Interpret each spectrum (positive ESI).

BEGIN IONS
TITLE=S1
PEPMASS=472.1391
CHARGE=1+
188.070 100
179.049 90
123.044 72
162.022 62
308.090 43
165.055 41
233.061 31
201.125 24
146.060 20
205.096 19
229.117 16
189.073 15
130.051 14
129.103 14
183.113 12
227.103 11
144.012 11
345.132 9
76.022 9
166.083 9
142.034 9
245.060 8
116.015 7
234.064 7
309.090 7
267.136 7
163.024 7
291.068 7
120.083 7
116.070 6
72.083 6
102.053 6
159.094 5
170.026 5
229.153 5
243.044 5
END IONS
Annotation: Assigned ions: 201.125 C9H17N2O3+, 188.070 C11H10NO2+, 165.055 C9H9O3+, 162.022 C5H8NO3S+, 146.060 C9H8NO+, 123.044 C7H7O2+. Ion C19H26N3O9S+, likely [M+H]+ of C19H25N3O9S; structure open. Likely class: Carboxylic acids and derivatives. It comes off at 56 s.
Possible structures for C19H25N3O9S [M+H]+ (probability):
- O=C(O)CNC(=O)C(CS)NC(=O)CCC(NC(Cc1ccc(O)cc1)C(=O)O)C(=O)O: 0.16
- NC(CCC(=O)NC(CSC(CC(=O)O)c1ccc(O)cc1)C(=O)NCC(=O)O)C(=O)O (in silico): 0.07
- not listed: 0.77

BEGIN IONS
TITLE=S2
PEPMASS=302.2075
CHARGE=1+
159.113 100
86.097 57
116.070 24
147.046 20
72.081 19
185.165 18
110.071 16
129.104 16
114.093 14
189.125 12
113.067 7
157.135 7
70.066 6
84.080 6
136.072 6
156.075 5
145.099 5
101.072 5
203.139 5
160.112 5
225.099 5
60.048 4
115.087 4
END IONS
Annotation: Peaks explained: 159.113 C7H15N2O2+, 86.097 C5H12N+. Ion C14H28N3O4+, likely [M+H]+ of C14H27N3O4; structure open. Likely class: Polypeptides. It comes off at 55 s.

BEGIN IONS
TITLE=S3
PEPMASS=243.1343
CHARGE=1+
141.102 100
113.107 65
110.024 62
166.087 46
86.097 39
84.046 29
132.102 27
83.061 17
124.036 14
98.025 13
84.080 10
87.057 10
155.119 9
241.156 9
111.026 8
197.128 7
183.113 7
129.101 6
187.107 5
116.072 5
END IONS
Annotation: Fragment formulas: 141.102 C7H13N2O+, 113.107 C6H13N2+. Composition C11H19N2O4+; not identified further. Likely class: Carboxylic acids and derivatives. It comes off at 37 s.

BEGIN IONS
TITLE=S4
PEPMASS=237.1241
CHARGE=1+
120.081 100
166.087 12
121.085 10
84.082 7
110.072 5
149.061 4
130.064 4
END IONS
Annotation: Peaks explained: 166.087 C9H12NO2+, 120.081 C8H10N+, 84.082 C5H10N+. Ion C12H17N2O3+, likely [M+H]+ of C12H16N2O3; structure open. Likely class: Carboxylic acids and derivatives. It comes off at 53 s.
Possible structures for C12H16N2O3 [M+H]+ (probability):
- 2-(ethylcarbamoylamino)-3-phenylpropanoic acid, CCNC(=O)NC(Cc1ccccc1)C(=O)O: 0.14
- Ala-phe, CC(N)C(=O)NC(Cc1ccccc1)C(=O)O: 0.11
- beta-Ala-Phe, NCCC(=O)NC(Cc1ccccc1)C(=O)O: 0.05
- not listed: 0.70

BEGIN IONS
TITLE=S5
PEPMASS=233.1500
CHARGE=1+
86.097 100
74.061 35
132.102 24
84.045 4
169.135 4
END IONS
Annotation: Fragments: 169.135 C9H17N2O+, 132.102 C6H14NO2+, 86.097 C5H12N+, 84.045 C4H6NO+, 74.061 C3H8NO+. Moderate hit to Threonylleucine, CC(C)CC(NC(=O)C(N)C(C)O)C(=O)O; C10H20N2O4 as [M+H]+. The formula is firmer than the structure. The spectrum does not separate it from Thr-Ile (CCC(C)C(NC(=O)C(N)C(C)O)C(=O)O). (Organic acids and derivatives > Carboxylic acids and derivatives). It comes off at 41 s.

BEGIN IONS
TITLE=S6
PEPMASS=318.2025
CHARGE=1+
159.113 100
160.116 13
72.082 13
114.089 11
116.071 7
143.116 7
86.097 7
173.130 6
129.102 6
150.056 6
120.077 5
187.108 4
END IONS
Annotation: Ion C14H28N3O5+, likely [M+H]+ of C14H27N3O5; structure open. Likely class: Carboxylic acids and derivatives. It comes off at 149 s.
Possible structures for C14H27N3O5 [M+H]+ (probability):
- Ser-Val-Leu, CC(C)CC(NC(=O)C(NC(=O)C(N)CO)C(C)C)C(=O)O: 0.14
- Ser-Val-Ile, CCC(C)C(NC(=O)C(NC(=O)C(N)CO)C(C)C)C(=O)O: 0.07
- not listed: 0.79

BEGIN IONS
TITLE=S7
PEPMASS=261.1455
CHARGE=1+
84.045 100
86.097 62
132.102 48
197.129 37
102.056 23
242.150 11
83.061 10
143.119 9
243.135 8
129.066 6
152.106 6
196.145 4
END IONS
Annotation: Fragments: 197.129 C10H17N2O2+, 132.102 C6H14NO2+, 86.097 C5H12N+, 84.045 C4H6NO+. Ion C11H21N2O5+, likely [M+H]+ of C11H20N2O5; structure open. Likely class: Carboxylic acids and derivatives. It comes off at 39 s.
Possible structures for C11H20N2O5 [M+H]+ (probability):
- glutamylisoleucine, CCC(C)C(NC(=O)C(N)CCC(=O)O)C(=O)O: 0.43
- Glu-Leu, CC(C)CC(NC(=O)C(N)CCC(=O)O)C(=O)O: 0.03
- gamma-Glu-Ile, CCC(C)C(NC(=O)CCC(N)C(=O)O)C(=O)O: 0.03
- not listed: 0.51

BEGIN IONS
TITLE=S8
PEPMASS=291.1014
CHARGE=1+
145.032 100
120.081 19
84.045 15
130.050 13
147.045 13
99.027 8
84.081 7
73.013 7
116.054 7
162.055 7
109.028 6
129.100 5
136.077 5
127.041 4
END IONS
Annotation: Main product ions: 145.032 C6H9O2S+, 130.050 C5H8NO3+, 120.081 C8H10N+, 84.045 C4H6NO+. Ion C11H19N2O5S+, likely [M+H]+ of C11H18N2O5S; structure open. Likely class: Carboxylic acids and derivatives. It comes off at 73 s.
Possible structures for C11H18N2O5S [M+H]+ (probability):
- CC=CSCC(NC(=O)CCC(N)C(=O)O)C(=O)O: 0.50
- not listed: 0.50

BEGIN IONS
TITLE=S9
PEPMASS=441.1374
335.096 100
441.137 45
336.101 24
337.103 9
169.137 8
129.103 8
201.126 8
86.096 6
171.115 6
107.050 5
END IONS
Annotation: No confident match or formula. It comes off at 125 s.

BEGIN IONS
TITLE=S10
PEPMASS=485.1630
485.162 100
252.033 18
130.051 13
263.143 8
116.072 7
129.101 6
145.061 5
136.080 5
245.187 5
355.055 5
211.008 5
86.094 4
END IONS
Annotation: No annotation. It comes off at 163 s.

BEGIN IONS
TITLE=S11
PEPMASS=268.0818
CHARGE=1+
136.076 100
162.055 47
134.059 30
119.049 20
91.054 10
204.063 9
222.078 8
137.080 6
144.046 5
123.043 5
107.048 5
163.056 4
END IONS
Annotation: Ion C12H14NO6+, likely [M+H]+ of C12H13NO6; structure open. Likely class: Carboxylic acids and derivatives. It comes off at 69 s.
Possible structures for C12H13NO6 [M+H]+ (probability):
- O=C(O)CC(=O)NC(Cc1ccc(O)cc1)C(=O)O (in silico): 0.16
- not listed: 0.84

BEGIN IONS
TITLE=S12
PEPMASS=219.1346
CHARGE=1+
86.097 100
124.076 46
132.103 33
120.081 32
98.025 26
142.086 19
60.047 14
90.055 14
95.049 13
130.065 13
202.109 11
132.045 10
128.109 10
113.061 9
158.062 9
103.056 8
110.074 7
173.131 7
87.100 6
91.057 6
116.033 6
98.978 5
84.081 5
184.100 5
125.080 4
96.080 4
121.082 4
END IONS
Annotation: Fragments: 132.103 C6H14NO2+, 124.076 C7H10NO+, 120.081 C8H10N+, 86.097 C5H12N+. Ion C9H19N2O4+, likely [M+H]+ of C9H18N2O4; structure open. Likely class: Carboxylic acids and derivatives. It comes off at 38 s.

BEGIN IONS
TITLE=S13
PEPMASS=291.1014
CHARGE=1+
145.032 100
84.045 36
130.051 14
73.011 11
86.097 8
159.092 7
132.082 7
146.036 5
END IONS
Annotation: Assigned ions: 145.032 C6H9O2S+, 84.045 C4H6NO+. C11H18N2O5S, [M+H]+: Glutamyl-S-allylcysteine or an isomer (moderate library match). C=CCSCC(NC(=O)CCC(N)C(=O)O)C(=O)O. (Organic acids and derivatives / Carboxylic acids and derivatives). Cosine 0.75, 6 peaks. It comes off at 42 s.

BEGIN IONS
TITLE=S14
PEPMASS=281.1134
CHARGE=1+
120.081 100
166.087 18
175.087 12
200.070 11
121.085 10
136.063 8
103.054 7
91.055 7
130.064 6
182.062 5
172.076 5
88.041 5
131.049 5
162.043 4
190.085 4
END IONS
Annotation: Diagnostic: 120.081 phenylalanine immonium. Tentative: Asp-Phe (C13H16N2O5, [M+H]+), N(=C(O)C(N)CC(=O)O)C(Cc1ccccc1)C(=O)O, or a close isomer. It comes off at 61 s.

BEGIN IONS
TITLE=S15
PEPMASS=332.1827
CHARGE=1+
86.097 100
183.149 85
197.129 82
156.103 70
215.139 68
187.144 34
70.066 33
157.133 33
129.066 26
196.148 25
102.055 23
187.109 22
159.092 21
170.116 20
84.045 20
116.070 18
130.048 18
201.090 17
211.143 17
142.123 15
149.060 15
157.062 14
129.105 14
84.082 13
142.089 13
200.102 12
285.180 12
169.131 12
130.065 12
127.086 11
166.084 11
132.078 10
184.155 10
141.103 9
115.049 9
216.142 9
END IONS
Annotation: Main product ions: 197.129 C10H17N2O2+, 183.149 C10H19N2O+, 156.103 C8H14NO2+, 86.097 C5H12N+. Ion C14H26N3O6+, likely [M+H]+ of C14H25N3O6; structure open. It comes off at 37 s.

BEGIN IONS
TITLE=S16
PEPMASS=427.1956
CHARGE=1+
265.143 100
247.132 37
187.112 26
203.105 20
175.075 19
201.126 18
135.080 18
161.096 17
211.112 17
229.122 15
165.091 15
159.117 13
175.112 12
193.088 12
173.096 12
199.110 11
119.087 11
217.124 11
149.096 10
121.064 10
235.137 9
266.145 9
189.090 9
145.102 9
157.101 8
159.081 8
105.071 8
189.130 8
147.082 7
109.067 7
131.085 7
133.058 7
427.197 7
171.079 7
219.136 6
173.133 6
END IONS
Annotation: Assigned ions: 265.143 C15H21O4+, 247.132 C15H19O3+, 203.105 C13H15O2+, 187.112 C13H15O+. Ion C21H31O9+, likely [M+H]+ of C21H30O9; structure open. It comes off at 105 s.

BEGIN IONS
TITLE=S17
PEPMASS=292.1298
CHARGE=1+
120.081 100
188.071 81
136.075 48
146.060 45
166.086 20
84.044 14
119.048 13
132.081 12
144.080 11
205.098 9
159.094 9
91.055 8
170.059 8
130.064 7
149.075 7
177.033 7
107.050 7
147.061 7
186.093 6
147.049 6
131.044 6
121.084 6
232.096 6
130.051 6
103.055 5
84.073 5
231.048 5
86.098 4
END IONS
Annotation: Main product ions: 188.071 C11H10NO2+, 166.086 C9H12NO2+, 146.060 C9H8NO+, 136.075 C8H10NO+, 120.081 C8H10N+, 84.044 C4H6NO+. Composition C14H18N3O4+; not identified further. Likely class: Carboxylic acids and derivatives. It comes off at 81 s.
Possible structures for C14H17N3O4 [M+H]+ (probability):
- NC(CO)C(=O)NC(Cc1c[nH]c2ccccc12)C(=O)O: 0.30
- Trp-Ser, NC(Cc1c[nH]c2ccccc12)C(=O)NC(CO)C(=O)O: 0.03
- not listed: 0.67

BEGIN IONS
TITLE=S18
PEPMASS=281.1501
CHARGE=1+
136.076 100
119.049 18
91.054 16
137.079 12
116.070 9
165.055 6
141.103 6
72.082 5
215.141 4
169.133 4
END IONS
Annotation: Assigned ions: 136.076 C8H10NO+, 119.049 C8H7O+. [M+H]+ of C14H20N2O4. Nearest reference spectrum Tyrosyl-Valine, CC(C)C(NC(=O)C(N)Cc1ccc(O)cc1)C(=O)O; the fit is partial, so an isomer is as likely. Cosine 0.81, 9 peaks. It comes off at 39 s.

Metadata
Source given for the study: food metagenome
Acquired on: maXis
Extract: ethanol-water
Material: food
Method: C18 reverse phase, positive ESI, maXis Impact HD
Project: GFOP - Food - Plate1-26;28
